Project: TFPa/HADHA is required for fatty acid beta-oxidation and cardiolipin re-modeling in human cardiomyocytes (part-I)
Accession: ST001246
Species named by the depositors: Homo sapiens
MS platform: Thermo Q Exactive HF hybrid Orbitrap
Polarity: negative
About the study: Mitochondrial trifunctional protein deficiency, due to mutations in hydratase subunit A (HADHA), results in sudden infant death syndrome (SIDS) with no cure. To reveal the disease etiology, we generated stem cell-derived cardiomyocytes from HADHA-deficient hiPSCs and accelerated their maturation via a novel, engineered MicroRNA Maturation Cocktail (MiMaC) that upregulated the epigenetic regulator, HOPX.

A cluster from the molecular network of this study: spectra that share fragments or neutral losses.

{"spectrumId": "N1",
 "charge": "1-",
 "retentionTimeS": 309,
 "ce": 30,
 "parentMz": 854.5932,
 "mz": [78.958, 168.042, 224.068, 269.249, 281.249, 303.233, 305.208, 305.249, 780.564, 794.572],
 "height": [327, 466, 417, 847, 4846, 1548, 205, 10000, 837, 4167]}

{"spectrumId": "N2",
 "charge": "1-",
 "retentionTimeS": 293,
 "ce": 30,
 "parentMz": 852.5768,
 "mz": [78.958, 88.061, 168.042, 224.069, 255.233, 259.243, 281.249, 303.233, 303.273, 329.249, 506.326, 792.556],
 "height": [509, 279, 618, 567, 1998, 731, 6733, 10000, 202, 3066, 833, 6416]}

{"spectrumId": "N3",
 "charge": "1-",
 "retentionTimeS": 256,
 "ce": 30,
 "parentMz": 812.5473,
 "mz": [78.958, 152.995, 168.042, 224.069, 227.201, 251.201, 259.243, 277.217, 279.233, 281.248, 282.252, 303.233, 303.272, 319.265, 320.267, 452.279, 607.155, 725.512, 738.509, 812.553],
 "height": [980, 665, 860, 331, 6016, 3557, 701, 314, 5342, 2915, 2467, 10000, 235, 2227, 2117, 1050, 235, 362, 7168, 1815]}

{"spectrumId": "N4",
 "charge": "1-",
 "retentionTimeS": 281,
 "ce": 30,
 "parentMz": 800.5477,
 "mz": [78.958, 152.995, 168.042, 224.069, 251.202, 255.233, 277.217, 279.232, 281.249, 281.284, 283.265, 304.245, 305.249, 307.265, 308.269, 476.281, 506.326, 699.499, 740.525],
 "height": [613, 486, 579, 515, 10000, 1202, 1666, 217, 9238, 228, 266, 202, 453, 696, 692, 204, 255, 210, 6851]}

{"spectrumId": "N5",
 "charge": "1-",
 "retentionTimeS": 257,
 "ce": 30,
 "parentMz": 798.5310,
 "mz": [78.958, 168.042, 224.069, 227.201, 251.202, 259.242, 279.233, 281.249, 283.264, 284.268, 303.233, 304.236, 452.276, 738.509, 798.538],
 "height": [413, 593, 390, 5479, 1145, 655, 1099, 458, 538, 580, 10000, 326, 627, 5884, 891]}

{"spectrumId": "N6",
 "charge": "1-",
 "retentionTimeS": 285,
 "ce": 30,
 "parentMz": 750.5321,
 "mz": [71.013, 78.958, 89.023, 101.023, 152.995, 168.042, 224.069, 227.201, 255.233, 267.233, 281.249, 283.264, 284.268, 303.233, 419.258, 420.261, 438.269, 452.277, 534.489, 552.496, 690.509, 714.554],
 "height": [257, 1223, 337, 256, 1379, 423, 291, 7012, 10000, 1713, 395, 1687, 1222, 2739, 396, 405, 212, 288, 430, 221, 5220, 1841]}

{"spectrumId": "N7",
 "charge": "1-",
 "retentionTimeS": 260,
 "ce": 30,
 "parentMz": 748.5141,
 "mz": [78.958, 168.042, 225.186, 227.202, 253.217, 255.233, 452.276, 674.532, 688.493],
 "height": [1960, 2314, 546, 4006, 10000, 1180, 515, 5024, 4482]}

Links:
N4 to N1: +54.045, +C4H6
N4 to N2: +52.029, +C4H4
N5 to N2: +54.046, +C4H6
N5 to N3: +14.016, +CH2
N6 to N5: +47.999, +C4
N7 to N5: +50.017, +C4H2

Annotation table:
N1: Level 3: PC 18:1_20:3 | C46H84NO8P | [M+HCOO]-. Chain lengths come from the fragments; sn-positions and double-bond positions are open.
N4: Fragments are those of a phosphatidylcholine. Mass fits PC 16:2_18:1, C42H78NO8P, as [M+HCOO]-.
N2: Fragments are those of a phosphatidylcholine. Mass fits PC 18:1_20:4, C46H82NO8P, as [M+HCOO]-. Chain lengths come from the fragments; sn-positions and double-bond positions are open.
N5: Head-group and chain ions give phosphatidylcholine: PC 14:0_20:4, C42H76NO8P, [M+HCOO]-.
N3: Fragments are those of a phosphatidylcholine. Mass fits PC 34:4, C42H76NO8P, as [M+CH3COO]-.
N6: Level 3: PC 14:0_16:0 | C38H76NO8P | [M+HCOO]-. Branching and the place of the chain on the backbone are not determined.
N7: [M+HCOO]- of PC 14:0_16:1, C38H74NO8P (rule-based lipid annotation). Chain lengths come from the fragments; sn-positions and double-bond positions are open.
